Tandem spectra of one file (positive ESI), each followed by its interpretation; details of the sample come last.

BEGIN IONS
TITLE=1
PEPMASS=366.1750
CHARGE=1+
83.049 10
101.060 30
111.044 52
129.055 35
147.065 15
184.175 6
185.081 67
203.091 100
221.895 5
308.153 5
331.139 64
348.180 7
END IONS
Ion C15H28NO9+, likely [M+NH4]+ of C15H24O9; structure open. RT = 175 s.
Peaks: m/z 331.139 C15H23O8+ loss of H2O + NH3 | m/z 203.091 C9H15O5+ | m/z 185.081 C9H13O4+ | m/z 147.065 C6H11O4+ | m/z 129.055 C6H9O3+ | m/z 111.044 C6H7O2+ | m/z 101.060 C5H9O2+ | m/z 83.049 C5H7O+
Chance of each structure for C15H24O9 [M+NH4]+: O=C(O)CCCCC(=O)OCC(CO)OC(=O)CCCCC(=O)O (0.30) | O=C(O)CCCCC(=O)OCC(O)COC(=O)CCCCC(=O)O (in silico) (0.10) | not listed (0.60)

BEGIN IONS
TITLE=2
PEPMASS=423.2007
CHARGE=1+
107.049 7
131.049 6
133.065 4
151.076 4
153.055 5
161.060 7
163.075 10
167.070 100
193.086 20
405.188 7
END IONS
Not annotated. RT = 182 s

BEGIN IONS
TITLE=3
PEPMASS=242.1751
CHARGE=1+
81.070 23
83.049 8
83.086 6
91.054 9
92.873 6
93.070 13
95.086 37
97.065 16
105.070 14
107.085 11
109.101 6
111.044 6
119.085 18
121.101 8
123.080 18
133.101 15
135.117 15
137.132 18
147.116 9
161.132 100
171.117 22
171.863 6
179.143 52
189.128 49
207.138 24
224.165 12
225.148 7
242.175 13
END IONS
Ion formula C13H24NO3+; adduct and structure open. RT = 218 s.
Peaks: m/z 242.175 C13H24NO3+ (precursor) | m/z 225.148 C13H21O3+ loss of NH3 | m/z 224.165 C13H22NO2+ loss of H2O | m/z 207.138 C13H19O2+ loss of H2O + NH3 | m/z 189.128 C13H17O+ loss of 2 H2O + NH3 | m/z 179.143 C12H19O+ loss of CH5NO2 | m/z 171.117 C13H15+ loss of H9NO3 | m/z 161.132 C12H17+ loss of CH7NO3 | m/z 147.116 C11H15+ loss of C2H9NO3 | m/z 137.132 C10H17+ | m/z 135.117 C10H15+ | m/z 133.101 C10H13+ | m/z 123.080 C8H11O+ | m/z 121.101 C9H13+ | m/z 119.085 C9H11+ | m/z 111.044 C6H7O2+ | m/z 109.101 C8H13+ | m/z 107.085 C8H11+ | m/z 105.070 C8H9+ | m/z 97.065 C6H9O+ | m/z 95.086 C7H11+ | m/z 93.070 C7H9+ | m/z 91.054 C7H7+ | m/z 83.086 C6H11+ | m/z 83.049 C5H7O+ | m/z 81.070 C6H9+

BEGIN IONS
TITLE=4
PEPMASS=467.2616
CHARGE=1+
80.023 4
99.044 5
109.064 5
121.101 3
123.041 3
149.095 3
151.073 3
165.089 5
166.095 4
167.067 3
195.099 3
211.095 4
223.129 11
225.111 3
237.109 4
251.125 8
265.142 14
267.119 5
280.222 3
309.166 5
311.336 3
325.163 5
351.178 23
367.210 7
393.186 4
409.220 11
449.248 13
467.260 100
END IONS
Ion C23H40NaO8+, likely [M+Na]+ of C23H40O8; structure open. RT = 222 s.
Peaks: m/z 467.260 C23H40NaO8+ (precursor) | m/z 409.220 C20H34NaO7+ loss of C3H6O | m/z 367.210 C18H32NaO6+ | m/z 351.178 C17H28NaO6+ | m/z 325.163 C15H26NaO6+ | m/z 265.142 C13H22NaO4+ | m/z 251.125 C12H20NaO4+ | m/z 237.109 C11H18NaO4+ | m/z 223.129 C11H20NaO3+ | m/z 211.095 C9H16NaO4+ | m/z 195.099 C9H16NaO3+ | m/z 167.067 C7H12NaO3+ | m/z 165.089 C8H14NaO2+ | m/z 151.073 C7H12NaO2+ | m/z 149.095 C10H13O+ | m/z 123.041 C5H8NaO2+ | m/z 121.101 C9H13+ | m/z 109.064 C7H9O+ | m/z 99.044 C5H7O2+

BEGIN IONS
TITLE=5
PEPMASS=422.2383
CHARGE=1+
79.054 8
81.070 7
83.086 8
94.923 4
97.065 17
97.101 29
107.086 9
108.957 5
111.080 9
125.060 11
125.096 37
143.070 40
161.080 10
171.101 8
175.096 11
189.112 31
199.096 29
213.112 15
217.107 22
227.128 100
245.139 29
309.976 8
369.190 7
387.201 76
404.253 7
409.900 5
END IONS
Best ion formula, uncertain: C19H36NO9+. RT = 234 s.
Peaks: m/z 387.201 C19H31O8+ loss of H2O + NH3 | m/z 369.190 C19H29O7+ loss of 2 H2O + NH3 | m/z 245.139 C12H21O5+ | m/z 227.128 C12H19O4+ | m/z 217.107 C10H17O5+ | m/z 213.112 C11H17O4+ | m/z 199.096 C10H15O4+ | m/z 189.112 C9H17O4+ | m/z 175.096 C8H15O4+ | m/z 171.101 C9H15O3+ | m/z 161.080 C7H13O4+ | m/z 143.070 C7H11O3+ | m/z 125.096 C8H13O+ | m/z 125.060 C7H9O2+ | m/z 111.080 C7H11O+ | m/z 107.086 C8H11+ | m/z 97.101 C7H13+ | m/z 97.065 C6H9O+ | m/z 83.086 C6H11+ | m/z 81.070 C6H9+ | m/z 79.054 C6H7+

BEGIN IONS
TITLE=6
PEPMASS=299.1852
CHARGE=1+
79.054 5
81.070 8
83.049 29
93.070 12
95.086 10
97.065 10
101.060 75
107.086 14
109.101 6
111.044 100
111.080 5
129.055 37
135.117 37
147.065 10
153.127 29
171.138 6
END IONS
Ion formula C16H27O5+; adduct and structure open. RT = 273 s.
Peaks: m/z 171.138 C10H19O2+ | m/z 153.127 C10H17O+ | m/z 147.065 C6H11O4+ | m/z 135.117 C10H15+ | m/z 129.055 C6H9O3+ | m/z 111.080 C7H11O+ | m/z 111.044 C6H7O2+ | m/z 109.101 C8H13+ | m/z 107.086 C8H11+ | m/z 101.060 C5H9O2+ | m/z 97.065 C6H9O+ | m/z 95.086 C7H11+ | m/z 93.070 C7H9+ | m/z 83.049 C5H7O+ | m/z 81.070 C6H9+ | m/z 79.054 C6H7+

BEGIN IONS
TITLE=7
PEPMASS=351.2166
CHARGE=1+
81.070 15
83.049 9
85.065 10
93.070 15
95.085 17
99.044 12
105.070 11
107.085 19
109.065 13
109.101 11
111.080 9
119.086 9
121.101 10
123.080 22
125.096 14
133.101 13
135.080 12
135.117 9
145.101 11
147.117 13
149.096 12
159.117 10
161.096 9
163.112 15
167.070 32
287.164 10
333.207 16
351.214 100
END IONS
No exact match. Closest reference: FA 18:3;O2 ([M+H-H2O]+ 293.2111), shifted by +58.0055 (+C2H2O2). 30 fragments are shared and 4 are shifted. That gives C20H31O5+. The link is tentative. RT = 278 s.
Peaks: m/z 351.214 C20H31O5+ (precursor) | m/z 333.207 C20H29O4+ loss of H2O | m/z 167.070 C9H11O3+ | m/z 163.112 C11H15O+ | m/z 159.117 C12H15+ | m/z 149.096 C10H13O+ | m/z 147.117 C11H15+ | m/z 145.101 C11H13+ | m/z 135.117 C10H15+ | m/z 135.080 C9H11O+ | m/z 133.101 C10H13+ | m/z 125.096 C8H13O+ | m/z 123.080 C8H11O+ | m/z 121.101 C9H13+ | m/z 119.086 C9H11+ | m/z 111.080 C7H11O+ | m/z 109.101 C8H13+ | m/z 109.065 C7H9O+ | m/z 107.085 C8H11+ | m/z 105.070 C8H9+ | m/z 95.085 C7H11+ | m/z 93.070 C7H9+ | m/z 85.065 C5H9O+ | m/z 83.049 C5H7O+ | m/z 81.070 C6H9+

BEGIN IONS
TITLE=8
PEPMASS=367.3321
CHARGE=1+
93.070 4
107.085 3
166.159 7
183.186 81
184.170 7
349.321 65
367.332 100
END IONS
Ion formula C22H43N2O2+; adduct and structure open. Class: Lactams. RT = 303 s.
Peaks: m/z 367.332 C22H43N2O2+ (precursor) | m/z 349.321 C22H41N2O+ loss of H2O | m/z 184.170 C11H22NO+ | m/z 183.186 C11H23N2+ | m/z 166.159 C11H20N+ | m/z 107.085 C8H11+ | m/z 93.070 C7H9+

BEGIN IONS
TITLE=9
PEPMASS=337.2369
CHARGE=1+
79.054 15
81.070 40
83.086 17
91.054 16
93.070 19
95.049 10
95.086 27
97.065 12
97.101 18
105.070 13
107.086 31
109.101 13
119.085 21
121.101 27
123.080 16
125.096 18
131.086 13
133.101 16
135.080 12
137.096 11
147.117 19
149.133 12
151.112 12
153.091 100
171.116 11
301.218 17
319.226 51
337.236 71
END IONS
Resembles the [M+H-2H2O]+ spectrum of FA 18:2;O3 (m/z 293.2111); the precursor differs by +C2H4O. (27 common, 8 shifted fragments) That gives C20H33O4+. The formula is firmer than the structure. RT = 332 s.
Peaks: m/z 337.236 C20H33O4+ (precursor) | m/z 319.226 C20H31O3+ loss of H2O | m/z 171.116 C13H15+ | m/z 153.091 C9H13O2+ | m/z 151.112 C10H15O+ | m/z 149.133 C11H17+ | m/z 147.117 C11H15+ | m/z 137.096 C9H13O+ | m/z 135.080 C9H11O+ | m/z 133.101 C10H13+ | m/z 131.086 C10H11+ | m/z 125.096 C8H13O+ | m/z 123.080 C8H11O+ | m/z 121.101 C9H13+ | m/z 119.085 C9H11+ | m/z 109.101 C8H13+ | m/z 107.086 C8H11+ | m/z 105.070 C8H9+ | m/z 97.101 C7H13+ | m/z 97.065 C6H9O+ | m/z 95.086 C7H11+ | m/z 95.049 C6H7O+ | m/z 93.070 C7H9+ | m/z 91.054 C7H7+ | m/z 83.086 C6H11+ | m/z 81.070 C6H9+ | m/z 79.054 C6H7+

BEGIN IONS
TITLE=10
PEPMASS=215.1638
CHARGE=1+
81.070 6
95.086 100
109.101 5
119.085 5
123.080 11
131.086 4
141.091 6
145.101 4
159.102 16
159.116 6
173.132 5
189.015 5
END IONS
Ion C12H23O3+, likely [M+H]+ of C12H22O3; structure open. RT = 348 s.
Peaks: m/z 159.102 C8H15O3+ loss of C4H8 | m/z 145.101 C11H13+ loss of CH10O3 | m/z 141.091 C8H13O2+ loss of C4H10O | m/z 131.086 C10H11+ loss of C2H12O3 | m/z 119.085 C9H11+ loss of C3H12O3 | m/z 109.101 C8H13+ | m/z 95.086 C7H11+ | m/z 81.070 C6H9+
Chance of each structure for C12H22O3 [M+H]+: butyl 8-oxooctanoate, CCCCOC(=O)CCCCCCC=O (0.07) | butyl 7-oxooctanoate, CCCCOC(=O)CCCCCC(C)=O (0.03) | not listed (0.90)

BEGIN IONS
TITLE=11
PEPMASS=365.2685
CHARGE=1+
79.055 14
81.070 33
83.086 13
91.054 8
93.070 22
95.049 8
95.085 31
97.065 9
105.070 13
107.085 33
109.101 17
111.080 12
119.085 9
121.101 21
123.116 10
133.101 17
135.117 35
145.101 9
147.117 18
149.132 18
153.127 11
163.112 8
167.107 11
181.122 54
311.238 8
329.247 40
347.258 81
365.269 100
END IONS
Ion formula C22H37O4+; adduct and structure open. RT = 362 s.
Peaks: m/z 365.269 C22H37O4+ (precursor) | m/z 347.258 C22H35O3+ loss of H2O | m/z 329.247 C22H33O2+ loss of 2 H2O | m/z 311.238 C22H31O+ loss of 3 H2O | m/z 181.122 C11H17O2+ | m/z 167.107 C10H15O2+ | m/z 163.112 C11H15O+ | m/z 153.127 C10H17O+ | m/z 149.132 C11H17+ | m/z 147.117 C11H15+ | m/z 145.101 C11H13+ | m/z 135.117 C10H15+ | m/z 133.101 C10H13+ | m/z 123.116 C9H15+ | m/z 121.101 C9H13+ | m/z 119.085 C9H11+ | m/z 111.080 C7H11O+ | m/z 109.101 C8H13+ | m/z 107.085 C8H11+ | m/z 105.070 C8H9+ | m/z 97.065 C6H9O+ | m/z 95.085 C7H11+ | m/z 95.049 C6H7O+ | m/z 93.070 C7H9+ | m/z 91.054 C7H7+ | m/z 83.086 C6H11+ | m/z 81.070 C6H9+ | m/z 79.055 C6H7+

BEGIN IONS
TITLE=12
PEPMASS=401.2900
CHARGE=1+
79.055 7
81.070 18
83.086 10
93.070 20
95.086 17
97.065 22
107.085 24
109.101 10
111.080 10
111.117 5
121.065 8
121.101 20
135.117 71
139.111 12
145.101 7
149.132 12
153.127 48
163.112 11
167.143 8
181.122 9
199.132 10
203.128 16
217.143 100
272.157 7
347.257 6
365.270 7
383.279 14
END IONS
Ion C22H41O6+, likely [M+H]+ of C22H40O6; structure open. Class: Fatty Acyls. RT = 362 s.
Peaks: m/z 383.279 C22H39O5+ loss of H2O | m/z 365.270 C22H37O4+ loss of 2 H2O | m/z 347.257 C22H35O3+ loss of 3 H2O | m/z 217.143 C11H21O4+ | m/z 203.128 C10H19O4+ | m/z 199.132 C11H19O3+ | m/z 181.122 C11H17O2+ | m/z 167.143 C11H19O+ | m/z 163.112 C11H15O+ | m/z 153.127 C10H17O+ | m/z 149.132 C11H17+ | m/z 145.101 C11H13+ | m/z 139.111 C9H15O+ | m/z 135.117 C10H15+ | m/z 121.101 C9H13+ | m/z 121.065 C8H9O+ | m/z 111.117 C8H15+ | m/z 111.080 C7H11O+ | m/z 109.101 C8H13+ | m/z 107.085 C8H11+ | m/z 97.065 C6H9O+ | m/z 95.086 C7H11+ | m/z 93.070 C7H9+ | m/z 83.086 C6H11+ | m/z 81.070 C6H9+ | m/z 79.055 C6H7+

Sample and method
Species named by the depositors: Homo sapiens
MS platform: Q Exactive
Setting: house
Extract: ethanol
Material: surface swab
Dataset: Homechem LCMS data
MassIVE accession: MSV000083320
